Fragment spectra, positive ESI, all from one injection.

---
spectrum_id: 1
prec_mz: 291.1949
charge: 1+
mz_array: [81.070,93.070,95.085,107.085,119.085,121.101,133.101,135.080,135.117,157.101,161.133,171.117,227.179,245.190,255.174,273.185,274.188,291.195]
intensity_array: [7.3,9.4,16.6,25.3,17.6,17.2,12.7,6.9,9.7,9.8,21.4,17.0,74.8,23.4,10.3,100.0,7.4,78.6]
ann: ["C6H9+","C7H9+","C7H11+","C8H11+","C9H11+","C9H13+","C10H13+","C9H11O+","C10H15+","C12H13+","C12H17+","C13H15+","C17H23+ (CH2O2 + H2O lost)","C17H25O+ (CH2O2 lost)","C18H23O+ (2 H2O lost)","C18H25O2+ (H2O lost)",null,"C18H27O3+ precursor"]
Call: C18H27O3+; most likely C18H26O3 as [M+H]+. No structure assigned. Confidence 0.96. It comes off at 5.0 min.

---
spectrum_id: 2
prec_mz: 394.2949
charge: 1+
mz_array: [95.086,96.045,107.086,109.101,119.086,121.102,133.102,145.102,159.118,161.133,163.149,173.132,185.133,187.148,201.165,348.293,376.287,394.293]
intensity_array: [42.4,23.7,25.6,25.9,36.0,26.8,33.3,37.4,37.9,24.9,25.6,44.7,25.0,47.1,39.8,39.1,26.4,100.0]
ann: ["C7H11+","C5H6NO+","C8H11+","C8H13+","C9H11+","C9H13+","C10H13+","C11H13+","C12H15+","C12H17+",null,"C13H17+","C14H17+","C14H19+",null,null,null,"C23H40NO4+ precursor"]
Call: Ion formula C23H40NO4+; adduct and structure open. Confidence 0.99. It comes off at 5.0 min.

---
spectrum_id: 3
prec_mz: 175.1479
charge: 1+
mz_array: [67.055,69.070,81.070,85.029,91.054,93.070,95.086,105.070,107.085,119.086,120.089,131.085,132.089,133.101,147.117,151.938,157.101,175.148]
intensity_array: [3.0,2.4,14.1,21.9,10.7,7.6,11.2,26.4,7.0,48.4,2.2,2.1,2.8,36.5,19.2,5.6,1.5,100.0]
ann: ["C5H7+","C5H9+","C6H9+ (C7H10 lost)",null,"C7H7+ (C6H12 lost)","C7H9+ (C6H10 lost)","C7H11+ (C6H8 lost)","C8H9+ (C5H10 lost)","C8H11+ (C5H8 lost)","C9H11+ (C4H8 lost)",null,"C10H11+ (C3H8 lost)",null,"C10H13+ (C3H6 lost)","C11H15+ (C2H4 lost)",null,null,"C13H19+ precursor"]
Call: Ion formula C13H19+; adduct and structure open. Confidence 1.00. It comes off at 5.0 min.

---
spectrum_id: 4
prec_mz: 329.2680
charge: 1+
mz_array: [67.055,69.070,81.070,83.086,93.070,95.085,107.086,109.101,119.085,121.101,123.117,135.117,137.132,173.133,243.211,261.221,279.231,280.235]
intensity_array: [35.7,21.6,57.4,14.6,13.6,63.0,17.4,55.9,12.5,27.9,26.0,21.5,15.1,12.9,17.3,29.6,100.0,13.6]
ann: ["C5H7+","C5H9+","C6H9+","C6H11+","C7H9+","C7H11+","C8H11+","C8H13+","C9H11+","C9H13+","C9H15+","C10H15+","C10H17+",null,null,null,"C18H31O2+ (CH6O2 lost)",null]
Call: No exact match. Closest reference: FA 18:1;O methyl ester ([M+H-H2O]+ 295.2632), shifted by +34.0055 (+H2O2). Ion formula C19H37O4+. The scaffold is a hypothesis. It comes off at 5.1 min.

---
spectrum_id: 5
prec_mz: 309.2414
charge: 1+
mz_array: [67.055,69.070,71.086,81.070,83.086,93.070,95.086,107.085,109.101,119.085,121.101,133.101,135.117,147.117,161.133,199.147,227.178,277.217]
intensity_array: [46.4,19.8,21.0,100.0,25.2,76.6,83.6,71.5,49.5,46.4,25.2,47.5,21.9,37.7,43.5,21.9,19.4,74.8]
ann: ["C5H7+","C5H9+","C5H11+","C6H9+","C6H11+","C7H9+","C7H11+","C8H11+","C8H13+","C9H11+","C9H13+","C10H13+","C10H15+","C11H15+","C12H17+",null,"C17H23+ (C2H10O3 lost)",null]
Call: Ion formula C19H33O3+; adduct and structure open. Confidence 0.92. It comes off at 5.1 min.

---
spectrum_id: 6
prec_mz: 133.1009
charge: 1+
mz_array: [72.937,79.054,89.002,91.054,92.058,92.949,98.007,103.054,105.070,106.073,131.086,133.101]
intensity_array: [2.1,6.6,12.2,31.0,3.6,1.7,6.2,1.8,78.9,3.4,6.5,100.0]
ann: [null,"C6H7+ (C4H6 lost)",null,"C7H7+ (C3H6 lost)",null,null,null,null,"C8H9+ (C2H4 lost)",null,null,"C10H13+ precursor"]
Call: Ion formula C10H13+; adduct and structure open. Confidence 1.00. It comes off at 5.1 min.

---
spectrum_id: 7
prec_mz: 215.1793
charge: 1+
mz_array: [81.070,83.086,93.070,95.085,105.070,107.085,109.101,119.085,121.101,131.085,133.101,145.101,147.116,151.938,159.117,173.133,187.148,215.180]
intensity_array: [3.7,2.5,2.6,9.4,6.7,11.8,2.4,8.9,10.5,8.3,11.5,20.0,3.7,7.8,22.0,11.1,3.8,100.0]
ann: ["C6H9+","C6H11+","C7H9+","C7H11+","C8H9+","C8H11+","C8H13+","C9H11+ (C7H12 lost)","C9H13+ (C7H10 lost)","C10H11+ (C6H12 lost)","C10H13+ (C6H10 lost)","C11H13+ (C5H10 lost)","C11H15+ (C5H8 lost)",null,"C12H15+ (C4H8 lost)","C13H17+ (C3H6 lost)","C14H19+ (C2H4 lost)","C16H23+ precursor"]
Call: Ion formula C16H23+; adduct and structure open. Confidence 1.00. It comes off at 5.1 min.

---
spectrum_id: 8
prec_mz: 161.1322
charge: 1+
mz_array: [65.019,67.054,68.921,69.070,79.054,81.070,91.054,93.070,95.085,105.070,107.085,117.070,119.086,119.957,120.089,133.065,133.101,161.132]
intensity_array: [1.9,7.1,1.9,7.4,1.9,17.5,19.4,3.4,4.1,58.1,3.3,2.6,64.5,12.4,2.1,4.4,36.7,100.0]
ann: [null,"C5H7+ (C7H10 lost)",null,"C5H9+ (C7H8 lost)",null,"C6H9+ (C6H8 lost)","C7H7+ (C5H10 lost)","C7H9+ (C5H8 lost)","C7H11+ (C5H6 lost)","C8H9+ (C4H8 lost)","C8H11+ (C4H6 lost)",null,"C9H11+ (C3H6 lost)",null,null,null,"C10H13+ (C2H4 lost)","C12H17+ precursor"]
Call: Ion formula C12H17+; adduct and structure open. Confidence 0.99. It comes off at 5.1 min.

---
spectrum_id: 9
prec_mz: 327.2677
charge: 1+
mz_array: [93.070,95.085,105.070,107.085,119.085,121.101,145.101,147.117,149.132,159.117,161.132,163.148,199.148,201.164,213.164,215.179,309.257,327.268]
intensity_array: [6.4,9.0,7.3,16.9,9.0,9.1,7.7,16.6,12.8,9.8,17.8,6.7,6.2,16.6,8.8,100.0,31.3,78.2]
ann: ["C7H9+","C7H11+","C8H9+","C8H11+","C9H11+","C9H13+","C11H13+","C11H15+","C11H17+","C12H15+","C12H17+","C12H19+","C15H19+","C15H21+","C16H21+","C16H23+","C23H33+ (H2O lost)","C23H35O+ precursor"]
Call: Ion formula C23H35O+; adduct and structure open. Class: Steroids and steroid derivatives. Confidence 1.00. It comes off at 5.1 min.
Structure candidates for C23H34O [M+H]+, most likely first: C=C1C=CCC23CCC4C(CCC5CC(O)CCC54C)C2CCC13, p=7%; C#CC(C)C1CCC2C3CC=C4CC(O)CCC4(C)C3CCC12C, p=6%; CC1CC(O)CC2CCC3=C4CCC5CCCCC5C4=CCC3C12, p=3%; none of these, p=84%

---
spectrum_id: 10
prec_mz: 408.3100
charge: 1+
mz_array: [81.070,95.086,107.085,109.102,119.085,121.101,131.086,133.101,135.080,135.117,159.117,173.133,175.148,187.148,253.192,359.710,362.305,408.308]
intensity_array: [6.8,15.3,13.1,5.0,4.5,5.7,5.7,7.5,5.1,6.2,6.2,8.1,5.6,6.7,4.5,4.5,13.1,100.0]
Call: No annotation. It comes off at 5.1 min.

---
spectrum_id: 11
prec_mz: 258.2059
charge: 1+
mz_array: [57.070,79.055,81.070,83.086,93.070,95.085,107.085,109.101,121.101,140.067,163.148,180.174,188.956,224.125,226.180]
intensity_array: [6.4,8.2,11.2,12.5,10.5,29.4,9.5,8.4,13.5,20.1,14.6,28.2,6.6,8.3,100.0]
ann: ["C4H9+","C6H7+","C6H9+","C6H11+","C7H9+","C7H11+","C8H11+","C8H13+","C9H13+",null,"C12H19+ (C2H9NO3 lost)","C12H22N+ (C2H6O3 lost)",null,null,"C13H24NO2+ (CH4O lost)"]
Call: C14H28NO3+; most likely C14H27NO3 as [M+H]+. No structure assigned. Class: Fatty Acyls. Confidence 0.94. It comes off at 5.2 min.
Structure candidates for C14H27NO3 [M+H]+, most likely first: COC(=O)CCCCCCCCCCCC(N)=O (in silico), p=9%; 14-amino-14-oxotetradecanoic acid, NC(=O)CCCCCCCCCCCCC(=O)O (in silico), p=3%; none of these, p=88%

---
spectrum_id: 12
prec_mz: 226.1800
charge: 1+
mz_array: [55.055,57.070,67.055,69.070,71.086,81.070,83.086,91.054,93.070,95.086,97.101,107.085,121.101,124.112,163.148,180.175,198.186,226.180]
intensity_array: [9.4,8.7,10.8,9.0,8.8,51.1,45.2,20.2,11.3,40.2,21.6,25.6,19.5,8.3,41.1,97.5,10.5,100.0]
ann: ["C4H7+","C4H9+","C5H7+","C5H9+","C5H11+","C6H9+","C6H11+","C7H7+","C7H9+","C7H11+","C7H13+","C8H11+","C9H13+","C8H14N+","C12H19+ (CH5NO2 lost)","C12H22N+ (CH2O2 lost)","C12H24NO+ (CO lost)","C13H24NO2+ precursor"]
Call: Ion formula C13H24NO2+; adduct and structure open. Confidence 1.00. Co-elutes with scan 11, which gives this ion as a fragment: possibly formed in the source. It comes off at 5.2 min.

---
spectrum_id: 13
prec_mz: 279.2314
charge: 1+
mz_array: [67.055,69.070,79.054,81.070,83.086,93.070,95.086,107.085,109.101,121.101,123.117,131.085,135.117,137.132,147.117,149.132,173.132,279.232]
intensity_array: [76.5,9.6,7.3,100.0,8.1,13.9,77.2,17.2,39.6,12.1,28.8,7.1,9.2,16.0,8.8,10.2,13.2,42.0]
ann: ["C5H7+","C5H9+","C6H7+","C6H9+","C6H11+","C7H9+","C7H11+","C8H11+","C8H13+","C9H13+","C9H15+","C10H11+","C10H15+","C10H17+","C11H15+","C11H17+",null,"C18H31O2+ precursor"]
Call: Ion formula C18H31O2+; adduct and structure open. Class: Fatty Acyls. Confidence 1.00. It comes off at 5.2 min.

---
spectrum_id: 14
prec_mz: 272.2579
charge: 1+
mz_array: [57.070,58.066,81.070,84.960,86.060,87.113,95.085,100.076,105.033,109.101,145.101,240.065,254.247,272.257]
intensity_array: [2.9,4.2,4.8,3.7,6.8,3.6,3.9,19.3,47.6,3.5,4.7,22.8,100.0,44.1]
ann: [null,"C3H8N+","C6H9+",null,"C4H8NO+",null,null,"C5H10NO+",null,null,null,null,"C16H32NO+ (H2O lost)","C16H34NO2+ precursor"]
Call: C16H34NO2+; most likely C16H33NO2 as [M+H]+. No structure assigned. Confidence 0.86. It comes off at 5.2 min.

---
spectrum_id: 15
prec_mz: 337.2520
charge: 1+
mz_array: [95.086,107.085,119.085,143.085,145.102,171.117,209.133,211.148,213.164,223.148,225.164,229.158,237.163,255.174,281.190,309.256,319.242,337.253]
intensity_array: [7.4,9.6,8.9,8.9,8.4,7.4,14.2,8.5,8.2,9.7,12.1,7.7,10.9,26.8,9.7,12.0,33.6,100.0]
ann: ["C7H11+","C8H11+","C9H11+","C11H11+","C11H13+","C13H15+","C16H17+","C16H19+","C16H21+","C17H19+","C17H21+","C16H21O+","C18H21+","C18H23O+ (C6H10 lost)","C20H25O+ (C4H8 lost)","C23H33+ (CO lost)","C24H31+ (H2O lost)","C24H33O+ precursor"]
Call: Ion formula C24H33O+; adduct and structure open. Confidence 0.90. It comes off at 5.2 min.

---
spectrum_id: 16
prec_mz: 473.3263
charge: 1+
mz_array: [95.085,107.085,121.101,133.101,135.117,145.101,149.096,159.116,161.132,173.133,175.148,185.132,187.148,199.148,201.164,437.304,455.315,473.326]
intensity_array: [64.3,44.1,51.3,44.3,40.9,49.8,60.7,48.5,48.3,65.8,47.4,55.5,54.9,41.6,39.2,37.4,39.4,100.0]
ann: ["C7H11+","C8H11+","C9H13+","C10H13+","C10H15+","C11H13+","C10H13O+","C12H15+","C12H17+","C13H17+","C13H19+","C14H17+","C14H19+","C15H19+","C15H21+","C29H41O3+ (2 H2O lost)","C29H43O4+ (H2O lost)","C29H45O5+ precursor"]
Call: Level 3: related to the [M+H]+ ion of a known compound, C=C(C)C1CCC2(C(=O)O)CCC3(C)C(CCC4C5(C)CCC(=O)C(C)(C)C5C(O)CC43C)C12, with +O -CH2 (+1.9793 Da). That gives C29H44O5 ([M+H]+). The link is tentative. It comes off at 5.3 min.

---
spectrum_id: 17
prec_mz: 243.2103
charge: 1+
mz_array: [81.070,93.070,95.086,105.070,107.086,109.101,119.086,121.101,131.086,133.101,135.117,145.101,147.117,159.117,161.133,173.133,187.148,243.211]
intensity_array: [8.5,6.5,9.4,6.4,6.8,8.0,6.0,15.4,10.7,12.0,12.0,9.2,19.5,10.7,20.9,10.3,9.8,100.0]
ann: ["C6H9+","C7H9+","C7H11+","C8H9+","C8H11+","C8H13+","C9H11+","C9H13+","C10H11+","C10H13+","C10H15+","C11H13+ (C7H14 lost)","C11H15+ (C7H12 lost)","C12H15+ (C6H12 lost)","C12H17+ (C6H10 lost)","C13H17+ (C5H10 lost)","C14H19+ (C4H8 lost)","C18H27+ precursor"]
Call: Ion formula C18H27+; adduct and structure open. Confidence 1.00. It comes off at 5.3 min.

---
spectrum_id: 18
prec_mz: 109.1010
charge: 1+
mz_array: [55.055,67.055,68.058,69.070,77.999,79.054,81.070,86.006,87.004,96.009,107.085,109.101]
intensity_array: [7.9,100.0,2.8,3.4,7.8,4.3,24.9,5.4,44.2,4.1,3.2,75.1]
ann: ["C4H7+ (C4H6 lost)","C5H7+ (C3H6 lost)",null,null,null,"C6H7+ (C2H6 lost)","C6H9+ (C2H4 lost)",null,null,null,null,"C8H13+ precursor"]
Call: Ion formula C8H13+; adduct and structure open. Confidence 1.00. It comes off at 5.3 min.

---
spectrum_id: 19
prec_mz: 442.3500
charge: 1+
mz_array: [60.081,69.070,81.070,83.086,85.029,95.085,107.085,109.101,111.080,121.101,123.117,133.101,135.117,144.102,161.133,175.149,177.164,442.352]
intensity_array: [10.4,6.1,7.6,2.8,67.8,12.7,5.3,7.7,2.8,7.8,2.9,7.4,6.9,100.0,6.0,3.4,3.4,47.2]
ann: ["C3H10N+","C5H9+","C6H9+",null,"C4H5O2+","C7H11+","C8H11+","C8H13+",null,"C9H13+",null,"C10H13+","C10H15+","C7H14NO2+","C12H17+",null,null,"C25H48NO5+ precursor"]
Call: [M+H]+ of CAR 18:1;O, C25H47NO5 (rule-based lipid annotation). It comes off at 5.3 min.

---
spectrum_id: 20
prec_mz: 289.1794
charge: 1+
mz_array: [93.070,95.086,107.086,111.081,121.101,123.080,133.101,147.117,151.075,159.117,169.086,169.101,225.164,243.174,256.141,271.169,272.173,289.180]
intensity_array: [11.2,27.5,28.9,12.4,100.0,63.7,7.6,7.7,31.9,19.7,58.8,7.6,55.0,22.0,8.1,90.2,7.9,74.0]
ann: ["C7H9+","C7H11+","C8H11+","C7H11O+","C9H13+","C8H11O+","C10H13+","C11H15+","C9H11O2+","C12H15+","C9H13O3+","C13H13+","C17H21+ (CH2O2 + H2O lost)","C17H23O+ (CH2O2 lost)",null,"C18H23O2+ (H2O lost)",null,"C18H25O3+ precursor"]
Call: Ion formula C18H25O3+; adduct and structure open. Confidence 0.99. It comes off at 5.4 min.

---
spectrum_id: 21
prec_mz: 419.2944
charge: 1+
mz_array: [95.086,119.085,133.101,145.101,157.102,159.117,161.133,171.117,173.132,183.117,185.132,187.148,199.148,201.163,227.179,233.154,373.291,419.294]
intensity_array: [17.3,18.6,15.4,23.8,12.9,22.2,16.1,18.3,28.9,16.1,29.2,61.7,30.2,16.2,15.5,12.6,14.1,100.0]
ann: ["C7H11+","C9H11+","C10H13+","C11H13+","C12H13+","C12H15+","C12H17+","C13H15+","C13H17+","C14H15+","C14H17+","C14H19+","C15H19+","C15H21+","C17H23+","C15H21O2+",null,"C29H39O2+ precursor"]
Call: Ion formula C29H39O2+; adduct and structure open. Confidence 0.91. It comes off at 5.4 min.

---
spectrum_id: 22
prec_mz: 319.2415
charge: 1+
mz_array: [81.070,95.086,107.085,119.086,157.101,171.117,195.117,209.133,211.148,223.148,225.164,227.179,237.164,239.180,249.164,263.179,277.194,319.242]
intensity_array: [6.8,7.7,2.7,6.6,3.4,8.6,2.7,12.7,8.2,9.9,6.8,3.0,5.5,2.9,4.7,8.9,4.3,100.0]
ann: ["C6H9+","C7H11+","C8H11+","C9H11+","C12H13+","C13H15+","C15H15+","C16H17+","C16H19+","C17H19+ (C7H12 lost)","C17H21+ (C7H10 lost)","C17H23+ (C7H8 lost)","C18H21+ (C6H10 lost)","C18H23+ (C6H8 lost)","C19H21+ (C5H10 lost)","C20H23+ (C4H8 lost)","C21H25+ (C3H6 lost)","C24H31+ precursor"]
Call: Ion formula C24H31+; adduct and structure open. Confidence 0.90. It comes off at 5.4 min.

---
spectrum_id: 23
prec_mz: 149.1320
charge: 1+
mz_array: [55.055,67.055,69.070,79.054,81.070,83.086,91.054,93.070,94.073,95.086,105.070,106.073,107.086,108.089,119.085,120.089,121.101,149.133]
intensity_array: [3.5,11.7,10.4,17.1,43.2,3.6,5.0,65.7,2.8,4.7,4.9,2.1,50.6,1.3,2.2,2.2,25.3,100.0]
ann: ["C4H7+ (C7H10 lost)","C5H7+ (C6H10 lost)","C5H9+ (C6H8 lost)","C6H7+ (C5H10 lost)","C6H9+ (C5H8 lost)","C6H11+ (C5H6 lost)","C7H7+ (C4H10 lost)","C7H9+ (C4H8 lost)",null,"C7H11+ (C4H6 lost)","C8H9+ (C3H8 lost)",null,"C8H11+ (C3H6 lost)",null,null,null,"C9H13+ (C2H4 lost)","C11H17+ precursor"]
Call: Ion formula C11H17+; adduct and structure open. Confidence 1.00. It comes off at 5.4 min.

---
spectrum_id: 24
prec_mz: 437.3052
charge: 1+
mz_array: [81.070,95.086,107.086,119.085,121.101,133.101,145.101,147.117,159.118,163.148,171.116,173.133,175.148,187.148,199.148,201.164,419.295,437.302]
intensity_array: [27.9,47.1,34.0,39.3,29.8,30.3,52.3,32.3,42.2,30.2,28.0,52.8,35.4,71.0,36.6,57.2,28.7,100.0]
ann: ["C6H9+","C7H11+","C8H11+","C9H11+","C9H13+","C10H13+","C11H13+","C11H15+","C12H15+","C12H19+","C13H15+","C13H17+","C13H19+","C14H19+","C15H19+","C15H21+","C29H39O2+ (H2O lost)","C29H41O3+ precursor"]
Call: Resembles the [M+H-H2O]+ spectrum of enoxolone (CC1(C(=O)O)CCC2(C)CCC3(C)C(=CC(=O)C4C5(C)CCC(O)C(C)(C)C5CCC43C)C2C1, m/z 453.3363); the precursor differs by -CH4. That gives C29H41O3+. The link is tentative. It comes off at 5.4 min.

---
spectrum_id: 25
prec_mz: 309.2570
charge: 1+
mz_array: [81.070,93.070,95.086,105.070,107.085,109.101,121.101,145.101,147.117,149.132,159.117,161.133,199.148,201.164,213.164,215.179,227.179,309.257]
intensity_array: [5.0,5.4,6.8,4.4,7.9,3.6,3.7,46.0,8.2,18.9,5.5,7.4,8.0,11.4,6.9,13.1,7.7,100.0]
ann: ["C6H9+","C7H9+","C7H11+","C8H9+","C8H11+","C8H13+","C9H13+","C11H13+","C11H15+","C11H17+","C12H15+","C12H17+","C15H19+","C15H21+","C16H21+ (C7H12 lost)","C16H23+ (C7H10 lost)","C17H23+ (C6H10 lost)","C23H33+ precursor"]
Call: Ion formula C23H33+; adduct and structure open. May be an in-source fragment. Confidence 0.97. It comes off at 5.5 min.

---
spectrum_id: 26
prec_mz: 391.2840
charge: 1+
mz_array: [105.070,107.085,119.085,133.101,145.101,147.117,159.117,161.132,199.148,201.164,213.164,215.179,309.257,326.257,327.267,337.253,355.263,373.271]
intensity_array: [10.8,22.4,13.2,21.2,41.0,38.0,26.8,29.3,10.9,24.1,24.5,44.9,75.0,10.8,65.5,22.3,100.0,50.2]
ann: ["C8H9+","C8H11+","C9H11+","C10H13+","C11H13+","C11H15+","C12H15+","C12H17+","C15H19+","C15H21+","C16H21+","C16H23+","C23H33+ (CH6O4 lost)",null,"C23H35O+ (CH2O2 + H2O lost)","C24H33O+ (3 H2O lost)","C24H35O2+ (2 H2O lost)",null]
Call: Ion formula C24H39O4+; adduct and structure open. Class: Steroids and steroid derivatives. Confidence 1.00. It comes off at 5.5 min.

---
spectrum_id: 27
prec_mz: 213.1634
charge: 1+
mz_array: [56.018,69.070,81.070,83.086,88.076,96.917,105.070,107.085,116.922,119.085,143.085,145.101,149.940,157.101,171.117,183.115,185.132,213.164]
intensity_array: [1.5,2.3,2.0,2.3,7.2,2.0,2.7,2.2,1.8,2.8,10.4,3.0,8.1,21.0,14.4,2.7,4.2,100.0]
ann: [null,"C5H9+","C6H9+","C6H11+",null,null,"C8H9+","C8H11+",null,"C9H11+ (C7H10 lost)","C11H11+ (C5H10 lost)","C11H13+ (C5H8 lost)",null,"C12H13+ (C4H8 lost)","C13H15+ (C3H6 lost)",null,"C14H17+ (C2H4 lost)","C16H21+ precursor"]
Call: Ion formula C16H21+; adduct and structure open. Confidence 0.99. It comes off at 5.5 min.

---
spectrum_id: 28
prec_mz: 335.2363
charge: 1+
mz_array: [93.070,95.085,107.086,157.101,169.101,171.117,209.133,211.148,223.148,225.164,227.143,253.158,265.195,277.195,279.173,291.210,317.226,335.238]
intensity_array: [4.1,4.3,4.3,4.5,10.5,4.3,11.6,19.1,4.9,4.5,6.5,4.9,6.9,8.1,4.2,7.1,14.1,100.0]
ann: ["C7H9+","C7H11+","C8H11+","C12H13+","C13H13+","C13H15+","C16H17+","C16H19+","C17H19+","C17H21+","C16H19O+","C18H21O+ (C6H10 lost)","C20H25+ (C4H6O lost)","C21H25+ (C3H6O lost)",null,"C22H27+ (C2H4O lost)","C24H29+ (H2O lost)","C24H31O+ precursor"]
Call: Ion formula C24H31O+; adduct and structure open. Confidence 0.92. It comes off at 5.5 min.

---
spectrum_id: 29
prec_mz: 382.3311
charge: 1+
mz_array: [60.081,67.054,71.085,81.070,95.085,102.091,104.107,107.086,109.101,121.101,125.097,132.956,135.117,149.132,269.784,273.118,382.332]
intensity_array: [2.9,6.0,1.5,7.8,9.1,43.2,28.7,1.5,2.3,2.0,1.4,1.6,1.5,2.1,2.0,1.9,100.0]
ann: ["C3H10N+","C5H7+",null,"C6H9+","C7H11+","C5H12NO+","C5H14NO+",null,"C8H13+","C9H13+",null,null,null,"C11H17+",null,null,"C23H44NO3+ precursor"]
Call: Ion formula C23H44NO3+; adduct and structure open. Class: Fatty Acyls. Confidence 1.00. It comes off at 5.6 min.

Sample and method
Species: Mus musculus
Instrument: Q Exactive
Method: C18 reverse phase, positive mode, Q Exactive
Strain: C57BL/6N
Latitude and longitude as deposited: 42.06 N, 87.67 W
Extract: methanol-water (1:1)
Treatment: BBS (control)
Sleep: sleep deprivation
Time: pre sleep deprivation
Material: stool
Project: ONR Primary - Stool
